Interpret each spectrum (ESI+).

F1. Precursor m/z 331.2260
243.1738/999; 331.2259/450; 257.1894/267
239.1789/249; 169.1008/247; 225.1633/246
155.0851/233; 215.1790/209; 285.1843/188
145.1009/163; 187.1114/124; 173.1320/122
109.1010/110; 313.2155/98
Ion formula C21H31O3+; adduct and structure open. RT = 7.2 min.
Peak assignments: 331.2259 = C21H31O3+ (precursor) | 313.2155 = C21H29O2+ (loss of H2O) | 285.1843 = C19H25O2+ (loss of C2H6O) | 257.1894 = C18H25O+ (loss of C3H6O2) | 243.1738 = C17H23O+ (loss of C4H8O2) | 239.1789 = C18H23+ (loss of C3H8O3) | 225.1633 = C17H21+ | 215.1790 = C16H23+ | 187.1114 = C13H15O+ | 173.1320 = C13H17+ | 169.1008 = C13H13+ | 155.0851 = C12H11+ | 145.1009 = C11H13+ | 109.1010 = C8H13+

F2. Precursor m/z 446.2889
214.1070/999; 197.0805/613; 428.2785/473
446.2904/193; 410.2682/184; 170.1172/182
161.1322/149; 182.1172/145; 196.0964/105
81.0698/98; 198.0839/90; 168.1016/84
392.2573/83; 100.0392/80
Ion C26H40NO5+, likely [M+H]+ of C26H39NO5; structure open. RT = 7.2 min.
Peak assignments: 446.2904 = C26H40NO5+ (precursor) | 428.2785 = C26H38NO4+ (loss of H2O) | 410.2682 = C26H36NO3+ (loss of 2 H2O) | 392.2573 = C26H34NO2+ (loss of 3 H2O) | 214.1070 = C10H16NO4+ | 197.0805 = C10H13O4+ | 196.0964 = C10H14NO3+ | 182.1172 = C10H16NO2+ | 170.1172 = C9H16NO2+ | 168.1016 = C9H14NO2+ | 161.1322 = C12H17+ | 100.0392 = C4H6NO2+ | 81.0698 = C6H9+

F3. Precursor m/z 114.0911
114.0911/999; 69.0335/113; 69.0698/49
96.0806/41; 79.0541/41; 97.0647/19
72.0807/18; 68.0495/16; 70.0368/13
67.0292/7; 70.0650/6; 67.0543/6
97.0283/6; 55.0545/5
Ion formula C6H12NO+; adduct and structure open. RT = 6.8 min.
Peak assignments: 114.0911 = C6H12NO+ (precursor) | 97.0647 = C6H9O+ (loss of NH3) | 96.0806 = C6H10N+ (loss of H2O) | 79.0541 = C6H7+ (loss of H2O + NH3) | 72.0807 = C4H10N+ (loss of C2H2O) | 70.0650 = C4H8N+ (loss of C2H4O) | 69.0698 = C5H9+ (loss of CH3NO) | 69.0335 = C4H5O+ (loss of C2H7N) | 68.0495 = C4H6N+ (loss of C2H6O) | 67.0543 = C5H7+ (loss of CH5NO) | 55.0545 = C4H7+ (loss of C2H5NO)

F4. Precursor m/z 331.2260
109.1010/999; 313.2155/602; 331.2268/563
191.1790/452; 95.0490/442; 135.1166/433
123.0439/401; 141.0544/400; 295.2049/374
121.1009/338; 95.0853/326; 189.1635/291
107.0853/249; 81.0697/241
Ion C21H31O3+, likely [M+H]+ of C21H30O3; structure open. Class: Prenol lipids. RT = 6.8 min.
Peak assignments: 331.2268 = C21H31O3+ (precursor) | 313.2155 = C21H29O2+ (loss of H2O) | 295.2049 = C21H27O+ (loss of 2 H2O) | 191.1790 = C14H23+ | 189.1635 = C14H21+ | 141.0544 = C7H9O3+ | 135.1166 = C10H15+ | 123.0439 = C7H7O2+ | 121.1009 = C9H13+ | 109.1010 = C8H13+ | 107.0853 = C8H11+ | 95.0853 = C7H11+ | 95.0490 = C6H7O+ | 81.0697 = C6H9+

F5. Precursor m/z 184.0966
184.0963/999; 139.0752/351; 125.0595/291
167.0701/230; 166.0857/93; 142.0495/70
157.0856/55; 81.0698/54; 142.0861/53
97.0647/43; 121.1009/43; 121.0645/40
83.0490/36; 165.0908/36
Ion C9H14NO3+, likely [M+H]+ of C9H13NO3; structure open. RT = 7.1 min.
Peak assignments: 184.0963 = C9H14NO3+ (precursor) | 167.0701 = C9H11O3+ (loss of NH3) | 166.0857 = C9H12NO2+ (loss of H2O) | 157.0856 = C8H13O3+ (loss of HCN) | 142.0861 = C7H12NO2+ (loss of C2H2O) | 142.0495 = C6H8NO3+ (loss of C3H6) | 139.0752 = C8H11O2+ (loss of CH3NO) | 125.0595 = C7H9O2+ (loss of C2H5NO) | 121.0645 = C8H9O+ (loss of CH5NO2) | 97.0647 = C6H9O+ (loss of C3H5NO2) | 83.0490 = C5H7O+ | 81.0698 = C6H9+
Structure candidates for C9H13NO3 [M+H]+, most likely first: 20% 3-Aipta, CC(=O)C1=C(O)C(C(C)C)NC1=O | 80% other

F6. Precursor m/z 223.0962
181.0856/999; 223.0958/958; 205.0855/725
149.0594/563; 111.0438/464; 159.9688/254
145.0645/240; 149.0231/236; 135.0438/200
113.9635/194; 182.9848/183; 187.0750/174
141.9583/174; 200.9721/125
Ion C12H15O4+, likely [M+H]+ of C12H14O4; structure open. RT = 6.9 min.
Peak assignments: 223.0958 = C12H15O4+ (precursor) | 205.0855 = C12H13O3+ (loss of H2O) | 187.0750 = C12H11O2+ (loss of 2 H2O) | 181.0856 = C10H13O3+ (loss of C2H2O) | 149.0594 = C9H9O2+ (loss of C3H6O2) | 149.0231 = C8H5O3+ (loss of C4H10O) | 145.0645 = C10H9O+ (loss of C2H6O3) | 135.0438 = C8H7O2+ (loss of C4H8O2) | 111.0438 = C6H7O2+

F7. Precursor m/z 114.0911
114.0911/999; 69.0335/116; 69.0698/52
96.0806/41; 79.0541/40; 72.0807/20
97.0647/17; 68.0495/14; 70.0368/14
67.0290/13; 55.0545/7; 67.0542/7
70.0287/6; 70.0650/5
Ion formula C6H12NO+; adduct and structure open. RT = 7.2 min.
Peak assignments: 114.0911 = C6H12NO+ (precursor) | 97.0647 = C6H9O+ (loss of NH3) | 96.0806 = C6H10N+ (loss of H2O) | 79.0541 = C6H7+ (loss of H2O + NH3) | 72.0807 = C4H10N+ (loss of C2H2O) | 70.0650 = C4H8N+ (loss of C2H4O) | 70.0287 = C3H4NO+ (loss of C3H8) | 69.0698 = C5H9+ (loss of CH3NO) | 69.0335 = C4H5O+ (loss of C2H7N) | 68.0495 = C4H6N+ (loss of C2H6O) | 67.0542 = C5H7+ (loss of CH5NO) | 55.0545 = C4H7+ (loss of C2H5NO)

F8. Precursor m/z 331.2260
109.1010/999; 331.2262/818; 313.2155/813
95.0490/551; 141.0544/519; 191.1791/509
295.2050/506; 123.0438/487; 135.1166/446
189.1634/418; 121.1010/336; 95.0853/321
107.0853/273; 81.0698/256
Ion formula C21H31O3+; adduct and structure open. Class: Prenol lipids. RT = 7.0 min.
Peak assignments: 331.2262 = C21H31O3+ (precursor) | 313.2155 = C21H29O2+ (loss of H2O) | 295.2050 = C21H27O+ (loss of 2 H2O) | 191.1791 = C14H23+ | 189.1634 = C14H21+ | 141.0544 = C7H9O3+ | 135.1166 = C10H15+ | 123.0438 = C7H7O2+ | 121.1010 = C9H13+ | 109.1010 = C8H13+ | 107.0853 = C8H11+ | 95.0853 = C7H11+ | 95.0490 = C6H7O+ | 81.0698 = C6H9+

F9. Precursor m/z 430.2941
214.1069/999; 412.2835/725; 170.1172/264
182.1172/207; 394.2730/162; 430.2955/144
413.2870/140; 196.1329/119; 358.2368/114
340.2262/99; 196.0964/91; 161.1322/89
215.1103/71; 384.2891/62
[M+H]+ of C26H39NO4; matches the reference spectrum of CCC(C)c1c(O)c(C(=O)C2C3C(C)CC(C)CC3C=CC2C2(C)OC2C)c(O)n1C. RT = 7.0 min.
Peak assignments: 430.2955 = C26H40NO4+ (precursor) | 412.2835 = C26H38NO3+ (loss of H2O) | 394.2730 = C26H36NO2+ (loss of 2 H2O) | 384.2891 = C25H38NO2+ (loss of CH2O2) | 358.2368 = C22H32NO3+ (piece *C1C=CC2CC(C)CC(C)C2C1C(=O)c1c(O)c(C(C)CC)n(C)c1O) | 340.2262 = C22H30NO2+ (loss of C4H10O2) | 214.1069 = C10H16NO4+ | 196.1329 = C11H18NO2+ | 196.0964 = C10H14NO3+ (piece *C(=O)c1c(O)c(C(C)CC)n(C)c1O) | 182.1172 = C10H16NO2+ | 170.1172 = C9H16NO2+ (piece *c1c(O)c(C(C)CC)n(C)c1O) | 161.1322 = C12H17+

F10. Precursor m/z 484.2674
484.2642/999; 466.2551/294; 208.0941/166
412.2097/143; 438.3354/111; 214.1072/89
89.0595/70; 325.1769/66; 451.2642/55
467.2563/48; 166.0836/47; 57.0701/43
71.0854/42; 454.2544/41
Ion C26H39NNaO6+, likely [M+Na]+ of C26H39NO6; structure open. RT = 7.2 min.
Peak assignments: 484.2642 = C26H39NNaO6+ (precursor) | 466.2551 = C26H37NNaO5+ (loss of H2O) | 454.2544 = C25H37NNaO5+ (loss of CH2O) | 325.1769 = C19H26NaO3+ | 214.1072 = C10H16NO4+ | 208.0941 = C9H15NNaO3+ | 166.0836 = C7H13NNaO2+ | 71.0854 = C5H11+ | 57.0701 = C4H9+

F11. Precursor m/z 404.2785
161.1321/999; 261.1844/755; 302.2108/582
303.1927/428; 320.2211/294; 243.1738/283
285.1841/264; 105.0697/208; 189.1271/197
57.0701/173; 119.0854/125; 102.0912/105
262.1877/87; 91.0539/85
Tentative composition C24H38NO4+. Another ion of the same compound would help confirm this. RT = 7.2 min.
Peak assignments: 320.2211 = C19H30NO3+ (loss of C5H8O) | 302.2108 = C19H28NO2+ | 285.1841 = C19H25O2+ | 261.1844 = C17H25O2+ | 243.1738 = C17H23O+ | 189.1271 = C13H17O+ | 161.1321 = C12H17+ | 119.0854 = C9H11+ | 105.0697 = C8H9+ | 102.0912 = C5H12NO+ | 91.0539 = C7H7+ | 57.0701 = C4H9+

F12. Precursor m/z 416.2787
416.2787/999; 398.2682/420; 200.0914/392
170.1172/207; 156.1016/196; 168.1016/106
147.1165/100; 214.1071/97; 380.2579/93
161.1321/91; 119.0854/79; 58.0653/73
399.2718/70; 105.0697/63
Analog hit: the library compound | CCC(C)c1c(O)c(C(=O)C2C3C(C)CC(C)CC3C=CC2C2(C)OC2C)c(O)n1C | [M+H]+ | delta -14.0157 | -CH2. Ion C25H38NO4+, neutral C25H37NO4. Probably one CH2 fewer (demethylated form or lower homolog); the site is not known. The formula is firmer than the structure. RT = 7.0 min.
Peak assignments: 416.2787 = C25H38NO4+ (precursor) | 398.2682 = C25H36NO3+ (loss of H2O) | 380.2579 = C25H34NO2+ (loss of 2 H2O) | 214.1071 = C10H16NO4+ | 200.0914 = C9H14NO4+ | 170.1172 = C9H16NO2+ | 168.1016 = C9H14NO2+ | 161.1321 = C12H17+ | 156.1016 = C8H14NO2+ | 147.1165 = C11H15+ | 119.0854 = C9H11+ | 105.0697 = C8H9+

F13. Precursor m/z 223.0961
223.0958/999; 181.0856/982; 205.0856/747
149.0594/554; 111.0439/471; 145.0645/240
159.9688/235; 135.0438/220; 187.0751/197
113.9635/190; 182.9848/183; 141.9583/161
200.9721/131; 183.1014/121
Ion C12H15O4+, likely [M+H]+ of C12H14O4; structure open. RT = 7.1 min.
Peak assignments: 223.0958 = C12H15O4+ (precursor) | 205.0856 = C12H13O3+ (loss of H2O) | 187.0751 = C12H11O2+ (loss of 2 H2O) | 181.0856 = C10H13O3+ (loss of C2H2O) | 149.0594 = C9H9O2+ (loss of C3H6O2) | 145.0645 = C10H9O+ (loss of C2H6O3) | 135.0438 = C8H7O2+ (loss of C4H8O2) | 111.0439 = C6H7O2+

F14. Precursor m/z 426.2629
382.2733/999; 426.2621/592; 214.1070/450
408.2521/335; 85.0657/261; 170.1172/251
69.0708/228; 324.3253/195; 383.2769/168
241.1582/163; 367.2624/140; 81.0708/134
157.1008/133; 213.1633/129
Ion formula C26H36NO4+; adduct and structure open. RT = 7.1 min.
Peak assignments: 426.2621 = C26H36NO4+ (precursor) | 408.2521 = C26H34NO3+ (loss of H2O) | 382.2733 = C25H36NO2+ (loss of CO2) | 367.2624 = C25H35O2+ (loss of CHNO2) | 241.1582 = C17H21O+ | 214.1070 = C10H16NO4+ | 213.1633 = C16H21+ | 170.1172 = C9H16NO2+ | 157.1008 = C12H13+

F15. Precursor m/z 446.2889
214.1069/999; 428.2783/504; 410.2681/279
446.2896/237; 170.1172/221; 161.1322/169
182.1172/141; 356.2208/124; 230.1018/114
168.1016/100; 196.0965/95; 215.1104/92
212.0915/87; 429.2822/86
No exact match. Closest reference: a known compound, CCC(C)c1c(O)c(C(=O)C2C3C(C)CC(C)CC3C=CC2C2(C)OC2C)c(O)n1C ([M+H]+ 430.2952), shifted by +15.9949 (+O). That gives C26H39NO5 ([M+H]+). Likely change: an extra oxygen (hydroxylated or oxidized form). The link is tentative. RT = 7.0 min.
Peak assignments: 446.2896 = C26H40NO5+ (precursor) | 428.2783 = C26H38NO4+ (loss of H2O) | 410.2681 = C26H36NO3+ (loss of 2 H2O) | 356.2208 = C22H30NO3+ (loss of C4H10O2) | 230.1018 = C10H16NO5+ | 214.1069 = C10H16NO4+ | 212.0915 = C10H14NO4+ | 196.0965 = C10H14NO3+ | 182.1172 = C10H16NO2+ | 170.1172 = C9H16NO2+ | 168.1016 = C9H14NO2+ | 161.1322 = C12H17+

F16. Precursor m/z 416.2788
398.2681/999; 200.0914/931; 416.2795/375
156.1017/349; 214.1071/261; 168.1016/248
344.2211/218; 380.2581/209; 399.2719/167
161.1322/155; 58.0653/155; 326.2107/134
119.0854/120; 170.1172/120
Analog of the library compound (CCC(C)c1c(O)c(C(=O)C2C3C(C)CC(C)CC3C=CC2C2(C)OC2C)c(O)n1C); mass difference -14.0157, -CH2. That gives C25H37NO4 ([M+H]+). Most simply one CH2 fewer (demethylated form or lower homolog), position undetermined. Treat the relationship as a lead only. RT = 7.2 min.
Peak assignments: 416.2795 = C25H38NO4+ (precursor) | 398.2681 = C25H36NO3+ (loss of H2O) | 380.2581 = C25H34NO2+ (loss of 2 H2O) | 344.2211 = C21H30NO3+ (loss of C4H8O) | 326.2107 = C21H28NO2+ (loss of C4H10O2) | 214.1071 = C10H16NO4+ | 200.0914 = C9H14NO4+ | 170.1172 = C9H16NO2+ | 168.1016 = C9H14NO2+ | 161.1322 = C12H17+ | 156.1017 = C8H14NO2+ | 119.0854 = C9H11+

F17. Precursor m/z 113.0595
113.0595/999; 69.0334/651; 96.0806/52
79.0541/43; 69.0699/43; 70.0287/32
Ion formula C6H9O2+; adduct and structure open. May be an in-source fragment. RT = 7.2 min.
Peak assignments: 113.0595 = C6H9O2+ (precursor) | 69.0699 = C5H9+ (loss of CO2) | 69.0334 = C4H5O+ (loss of C2H4O)

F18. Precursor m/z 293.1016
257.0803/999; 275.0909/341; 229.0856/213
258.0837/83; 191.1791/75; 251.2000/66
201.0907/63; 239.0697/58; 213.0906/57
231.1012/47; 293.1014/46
C15H16O6, [M+H]+: Altenuene or an isomer (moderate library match). COc1cc(O)c2c(c1)C1=CC(O)C(O)CC1(C)OC2=O. Compound class: Organoheterocyclic compounds > Benzopyrans. RT = 7.0 min.
Peak assignments: 293.1014 = C15H17O6+ (precursor) | 275.0909 = C15H15O5+ (loss of H2O) | 257.0803 = C15H13O4+ (loss of 2 H2O) | 239.0697 = C15H11O3+ (loss of 3 H2O) | 231.1012 = C14H15O3+ (loss of CH2O3) | 229.0856 = C14H13O3+ (loss of CH2O2 + H2O) | 213.0906 = C14H13O2+ (loss of CH4O4) | 201.0907 = C13H13O2+ (loss of C2H4O4)

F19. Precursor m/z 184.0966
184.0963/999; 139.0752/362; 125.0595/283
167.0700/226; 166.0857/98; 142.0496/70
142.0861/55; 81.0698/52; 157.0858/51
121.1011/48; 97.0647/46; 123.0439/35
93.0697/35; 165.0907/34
Ion C9H14NO3+, likely [M+H]+ of C9H13NO3; structure open. RT = 6.9 min.
Peak assignments: 184.0963 = C9H14NO3+ (precursor) | 167.0700 = C9H11O3+ (loss of NH3) | 166.0857 = C9H12NO2+ (loss of H2O) | 157.0858 = C8H13O3+ (loss of HCN) | 142.0861 = C7H12NO2+ (loss of C2H2O) | 142.0496 = C6H8NO3+ (loss of C3H6) | 139.0752 = C8H11O2+ (loss of CH3NO) | 125.0595 = C7H9O2+ (loss of C2H5NO) | 123.0439 = C7H7O2+ (loss of C2H7NO) | 97.0647 = C6H9O+ (loss of C3H5NO2) | 93.0697 = C7H9+ (loss of C2H5NO3) | 81.0698 = C6H9+
Structure candidates for C9H13NO3 [M+H]+, most likely first: 20% 3-Aipta, CC(=O)C1=C(O)C(C(C)C)NC1=O | 80% other

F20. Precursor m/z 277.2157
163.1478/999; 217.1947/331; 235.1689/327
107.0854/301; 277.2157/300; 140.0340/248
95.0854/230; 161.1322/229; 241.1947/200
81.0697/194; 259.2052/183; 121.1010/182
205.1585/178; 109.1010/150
Ion formula C18H29O2+; adduct and structure open. RT = 7.0 min.
Peak assignments: 277.2157 = C18H29O2+ (precursor) | 259.2052 = C18H27O+ (loss of H2O) | 241.1947 = C18H25+ (loss of 2 H2O) | 235.1689 = C15H23O2+ (loss of C3H6) | 217.1947 = C16H25+ (loss of C2H4O2) | 205.1585 = C14H21O+ (loss of C4H8O) | 163.1478 = C12H19+ | 161.1322 = C12H17+ | 121.1010 = C9H13+ | 109.1010 = C8H13+ | 107.0854 = C8H11+ | 95.0854 = C7H11+ | 81.0697 = C6H9+

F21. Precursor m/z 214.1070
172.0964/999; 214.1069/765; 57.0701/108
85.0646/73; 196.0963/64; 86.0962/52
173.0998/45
Ion formula C10H16NO4+; adduct and structure open. RT = 6.8 min.
Peak assignments: 214.1069 = C10H16NO4+ (precursor) | 196.0963 = C10H14NO3+ (loss of H2O) | 172.0964 = C8H14NO3+ (loss of C2H2O) | 86.0962 = C5H12N+ | 85.0646 = C5H9O+ | 57.0701 = C4H9+

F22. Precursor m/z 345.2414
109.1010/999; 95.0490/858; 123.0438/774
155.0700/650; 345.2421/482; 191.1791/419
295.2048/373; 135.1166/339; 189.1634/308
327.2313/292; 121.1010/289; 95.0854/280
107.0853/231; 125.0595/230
Ion formula C22H33O3+; adduct and structure open. Class: Prenol lipids. RT = 7.1 min.
Peak assignments: 345.2421 = C22H33O3+ (precursor) | 327.2313 = C22H31O2+ (loss of H2O) | 295.2048 = C21H27O+ (loss of CH6O2) | 191.1791 = C14H23+ | 189.1634 = C14H21+ | 155.0700 = C8H11O3+ | 135.1166 = C10H15+ | 125.0595 = C7H9O2+ | 123.0438 = C7H7O2+ | 121.1010 = C9H13+ | 109.1010 = C8H13+ | 107.0853 = C8H11+ | 95.0854 = C7H11+ | 95.0490 = C6H7O+

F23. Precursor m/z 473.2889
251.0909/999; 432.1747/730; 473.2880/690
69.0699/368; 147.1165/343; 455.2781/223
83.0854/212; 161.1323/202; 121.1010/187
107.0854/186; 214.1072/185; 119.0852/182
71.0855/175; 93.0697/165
Ion formula C28H41O6+; adduct and structure open. RT = 6.9 min.
Peak assignments: 473.2880 = C28H41O6+ (precursor) | 455.2781 = C28H39O5+ (loss of H2O) | 251.0909 = C13H15O5+ | 161.1323 = C12H17+ | 147.1165 = C11H15+ | 121.1010 = C9H13+ | 119.0852 = C9H11+ | 107.0854 = C8H11+ | 93.0697 = C7H9+ | 83.0854 = C6H11+ | 71.0855 = C5H11+ | 69.0699 = C5H9+
Structure candidates for C28H40O6 [M+H]+, most likely first: 19% Macrocarpal E, CC(C)CC(c1c(O)c(C=O)c(O)c(C=O)c1O)C1CCC(C)C2=CC(C(C)(C)O)CCC21C | 10% CC(C)CC(=O)c1c(O)c(C=O)c(O)c(CC2(C)CC3C(C2)C(C)(O)CCC2C3C2(C)C)c1O | 6% CC(C)CC(=O)c1c(O)c(C=O)c(O)c(CC2(C)CCC3C2=CC(C(C)(C)O)CCC3C)c1O | 6% C=C1CCC(Cc2c(O)c(C=O)c(O)c(C(=O)CC(C)C)c2O)C2(C)CCC(C(C)(C)O)CC12 | 4% CC(C)CC(=O)c1c(O)c(C=O)c(O)c(CC2(C)CCC3C2C2C(CCC3(C)O)C2(C)C)c1O | 55% other

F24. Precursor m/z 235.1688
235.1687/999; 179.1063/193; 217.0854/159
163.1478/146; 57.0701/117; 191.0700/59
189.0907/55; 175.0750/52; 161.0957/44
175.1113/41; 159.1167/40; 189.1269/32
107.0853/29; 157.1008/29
Ion C15H23O2+, likely [M+H]+ of C15H22O2; structure open. RT = 7.0 min.
Peak assignments: 235.1687 = C15H23O2+ (precursor) | 189.1269 = C13H17O+ (loss of C2H6O) | 179.1063 = C11H15O2+ (loss of C4H8) | 175.1113 = C12H15O+ (loss of C3H8O) | 163.1478 = C12H19+ (loss of C3H4O2) | 161.0957 = C11H13O+ (loss of C4H10O) | 159.1167 = C12H15+ (loss of C3H8O2) | 157.1008 = C12H13+ (loss of C3H10O2) | 107.0853 = C8H11+ | 57.0701 = C4H9+
Structure candidates for C15H22O2 [M+H]+, most likely first: 37% 3,5-Ditert-butyl-4-hydroxybenzaldehyde, CC(C)(C)c1cc(C=O)cc(C(C)(C)C)c1O | 19% 3,5-Di-tert-butylsalicylaldehyde, CC(C)(C)c1cc(C=O)c(O)c(C(C)(C)C)c1 | 4% 3,5-Di-tert-butylbenzoic acid, CC(C)(C)c1cc(C(=O)O)cc(C(C)(C)C)c1 | 40% other

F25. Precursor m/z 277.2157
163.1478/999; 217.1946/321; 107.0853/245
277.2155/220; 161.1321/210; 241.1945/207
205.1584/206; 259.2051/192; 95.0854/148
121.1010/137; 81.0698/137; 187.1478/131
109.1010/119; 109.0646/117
Ion formula C18H29O2+; adduct and structure open. RT = 6.9 min.
Peak assignments: 277.2155 = C18H29O2+ (precursor) | 259.2051 = C18H27O+ (loss of H2O) | 241.1945 = C18H25+ (loss of 2 H2O) | 217.1946 = C16H25+ (loss of C2H4O2) | 205.1584 = C14H21O+ (loss of C4H8O) | 187.1478 = C14H19+ (loss of C4H10O2) | 163.1478 = C12H19+ | 161.1321 = C12H17+ | 121.1010 = C9H13+ | 109.1010 = C8H13+ | 109.0646 = C7H9O+ | 107.0853 = C8H11+ | 95.0854 = C7H11+ | 81.0698 = C6H9+

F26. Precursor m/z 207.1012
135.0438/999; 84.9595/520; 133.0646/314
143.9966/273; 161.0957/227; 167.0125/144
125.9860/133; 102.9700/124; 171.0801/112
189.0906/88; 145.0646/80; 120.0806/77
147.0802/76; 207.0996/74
Ion formula C12H15O3+; adduct and structure open. RT = 7.2 min.
Peak assignments: 207.0996 = C12H15O3+ (precursor) | 189.0906 = C12H13O2+ (loss of H2O) | 171.0801 = C12H11O+ (loss of 2 H2O) | 161.0957 = C11H13O+ (loss of CH2O2) | 147.0802 = C10H11O+ (loss of C2H4O2) | 145.0646 = C10H9O+ (loss of C2H6O2) | 135.0438 = C8H7O2+ (loss of C4H8O) | 133.0646 = C9H9O+ (loss of C3H6O2)

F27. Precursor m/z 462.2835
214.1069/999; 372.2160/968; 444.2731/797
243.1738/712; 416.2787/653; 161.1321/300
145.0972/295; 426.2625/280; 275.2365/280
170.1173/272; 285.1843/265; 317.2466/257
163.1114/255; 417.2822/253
Ion formula C26H40NO6+; adduct and structure open. RT = 6.9 min.
Peak assignments: 444.2731 = C26H38NO5+ (loss of H2O) | 426.2625 = C26H36NO4+ (loss of 2 H2O) | 416.2787 = C25H38NO4+ (loss of CH2O2) | 372.2160 = C22H30NO4+ (loss of C4H10O2) | 317.2466 = C21H33O2+ | 285.1843 = C19H25O2+ | 275.2365 = C19H31O+ | 243.1738 = C17H23O+ | 214.1069 = C10H16NO4+ | 170.1173 = C9H16NO2+ | 163.1114 = C11H15O+ | 161.1321 = C12H17+

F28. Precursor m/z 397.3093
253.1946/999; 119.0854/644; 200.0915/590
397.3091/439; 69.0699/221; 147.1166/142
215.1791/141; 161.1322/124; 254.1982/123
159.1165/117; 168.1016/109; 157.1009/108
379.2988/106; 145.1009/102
Ion formula C27H41O2+; adduct and structure open. RT = 6.8 min.
Peak assignments: 397.3091 = C27H41O2+ (precursor) | 379.2988 = C27H39O+ (loss of H2O) | 253.1946 = C19H25+ | 215.1791 = C16H23+ | 161.1322 = C12H17+ | 159.1165 = C12H15+ | 157.1009 = C12H13+ | 147.1166 = C11H15+ | 145.1009 = C11H13+ | 119.0854 = C9H11+ | 69.0699 = C5H9+
Structure candidates, most likely first: 24% diosgenin, CC1CCC2(OC1)OC1CC3C4CC=C5CC(O)CCC5(C)C4CCC3(C)C1C2C as [M+H-H2O]+ | 7% Spirosta-3,5-diene, CC1CCC2(OC1)OC1CC3C4CC=C5C=CCCC5(C)C4CCC3(C)C1C2C as [M+H]+ | 4% C=C1C2CC3C(CCC4CC(O)CCC43C)C2CC2OC3(CCC(C)CO3)C(C)C12 as [M+H-H2O]+ | 4% Chlorogenin, CC1CCC2(OC1)OC1CC3C4CC(O)C5CC(O)CCC5(C)C4CCC3(C)C1C2C as [M+H-2H2O]+ | 61% other

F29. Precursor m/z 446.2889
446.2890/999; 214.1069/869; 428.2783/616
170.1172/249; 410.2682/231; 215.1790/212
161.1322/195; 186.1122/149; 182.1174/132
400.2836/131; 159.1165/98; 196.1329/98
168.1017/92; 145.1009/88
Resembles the [M+H]+ spectrum of a known compound (CCC(C)c1c(O)c(C(=O)C2C3C(C)CC(C)CC3C=CC2C2(C)OC2C)c(O)n1C, m/z 430.2952); the precursor differs by +O. Likely C26H39NO5, observed as [M+H]+. The scaffold is a hypothesis. RT = 6.8 min.
Peak assignments: 446.2890 = C26H40NO5+ (precursor) | 428.2783 = C26H38NO4+ (loss of H2O) | 410.2682 = C26H36NO3+ (loss of 2 H2O) | 400.2836 = C25H38NO3+ (loss of CH2O2) | 215.1790 = C16H23+ | 214.1069 = C10H16NO4+ | 196.1329 = C11H18NO2+ | 186.1122 = C9H16NO3+ | 182.1174 = C10H16NO2+ | 170.1172 = C9H16NO2+ | 168.1017 = C9H14NO2+ | 161.1322 = C12H17+ | 159.1165 = C12H15+ | 145.1009 = C11H13+

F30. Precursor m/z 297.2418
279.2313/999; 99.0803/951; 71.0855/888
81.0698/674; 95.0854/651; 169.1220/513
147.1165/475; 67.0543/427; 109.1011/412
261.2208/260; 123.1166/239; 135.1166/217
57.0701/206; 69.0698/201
Ion formula C18H33O3+; adduct and structure open. RT = 7.0 min.
Peak assignments: 279.2313 = C18H31O2+ (loss of H2O) | 261.2208 = C18H29O+ (loss of 2 H2O) | 169.1220 = C10H17O2+ | 147.1165 = C11H15+ | 135.1166 = C10H15+ | 123.1166 = C9H15+ | 109.1011 = C8H13+ | 99.0803 = C6H11O+ | 95.0854 = C7H11+ | 81.0698 = C6H9+ | 71.0855 = C5H11+ | 69.0698 = C5H9+ | 67.0543 = C5H7+ | 57.0701 = C4H9+

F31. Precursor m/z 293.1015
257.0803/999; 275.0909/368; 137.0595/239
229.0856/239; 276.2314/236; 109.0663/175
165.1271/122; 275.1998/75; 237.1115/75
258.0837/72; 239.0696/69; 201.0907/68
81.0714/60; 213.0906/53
Tentative: Altenuene (C15H16O6, [M+H]+), C12(C)CC(O)C(O)C=C1c1cc(OC)cc(O)c1C(=O)O2, or a close isomer. Belongs to Benzopyrans. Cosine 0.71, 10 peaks. RT = 6.8 min.
Peak assignments: 275.0909 = C15H15O5+ (loss of H2O) | 257.0803 = C15H13O4+ (loss of 2 H2O) | 239.0696 = C15H11O3+ (loss of 3 H2O) | 229.0856 = C14H13O3+ (loss of CH2O2 + H2O) | 213.0906 = C14H13O2+ (loss of CH4O4) | 201.0907 = C13H13O2+ (loss of C2H4O4)

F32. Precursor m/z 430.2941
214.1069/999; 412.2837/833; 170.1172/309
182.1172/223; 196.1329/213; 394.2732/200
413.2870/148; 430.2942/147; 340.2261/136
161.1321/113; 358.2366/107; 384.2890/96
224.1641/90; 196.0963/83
Level 2: C26H39NO4 | [M+H]+ | CCC(C)c1c(O)c(C(=O)C2C3C(C)CC(C)CC3C=CC2C2(C)OC2C)c(O)n1C. RT = 6.9 min.
Peak assignments: 430.2942 = C26H40NO4+ (precursor) | 412.2837 = C26H38NO3+ (loss of H2O) | 394.2732 = C26H36NO2+ (loss of 2 H2O) | 384.2890 = C25H38NO2+ (loss of CH2O2) | 358.2366 = C22H32NO3+ (piece *C1C=CC2CC(C)CC(C)C2C1C(=O)c1c(O)c(C(C)CC)n(C)c1O) | 340.2261 = C22H30NO2+ (loss of C4H10O2) | 224.1641 = C13H22NO2+ | 214.1069 = C10H16NO4+ | 196.1329 = C11H18NO2+ | 196.0963 = C10H14NO3+ (piece *C(=O)c1c(O)c(C(C)CC)n(C)c1O) | 182.1172 = C10H16NO2+ | 170.1172 = C9H16NO2+ (piece *c1c(O)c(C(C)CC)n(C)c1O) | 161.1321 = C12H17+

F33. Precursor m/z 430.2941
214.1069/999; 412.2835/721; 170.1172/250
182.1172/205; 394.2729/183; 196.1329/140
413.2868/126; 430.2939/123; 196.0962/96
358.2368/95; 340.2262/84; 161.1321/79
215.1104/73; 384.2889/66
[M+H]+ of C26H39NO4; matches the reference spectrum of CC1CC(C)C2C(C=CC(C3(C)OC3C)C2C(=O)c2c(O)c(C(C)CC)n(C)c2O)C1. RT = 7.2 min.
Peak assignments: 430.2939 = C26H40NO4+ (precursor) | 412.2835 = C26H38NO3+ (loss of H2O) | 394.2729 = C26H36NO2+ (loss of 2 H2O) | 384.2889 = C25H38NO2+ (loss of CH2O2) | 358.2368 = C22H32NO3+ (piece *C1C=CC2CC(C)CC(C)C2C1C(=O)c1c(O)c(C(C)CC)n(C)c1O) | 340.2262 = C22H30NO2+ (loss of C4H10O2) | 214.1069 = C10H16NO4+ | 196.1329 = C11H18NO2+ | 196.0962 = C10H14NO3+ (piece *C(=O)c1c(O)c(C(C)CC)n(C)c1O) | 182.1172 = C10H16NO2+ | 170.1172 = C9H16NO2+ (piece *c1c(O)c(C(C)CC)n(C)c1O) | 161.1321 = C12H17+

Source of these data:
Source: Alternaria
Instrument: Q Exactive
Material: fungal culture extract
Extract: ethyl acetate
Method: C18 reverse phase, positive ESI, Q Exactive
Time: 3 weeks
Dataset: Chemical and Genetic Fungal Diversity
Keywords: LCMS, ALTERNARIA
Accession: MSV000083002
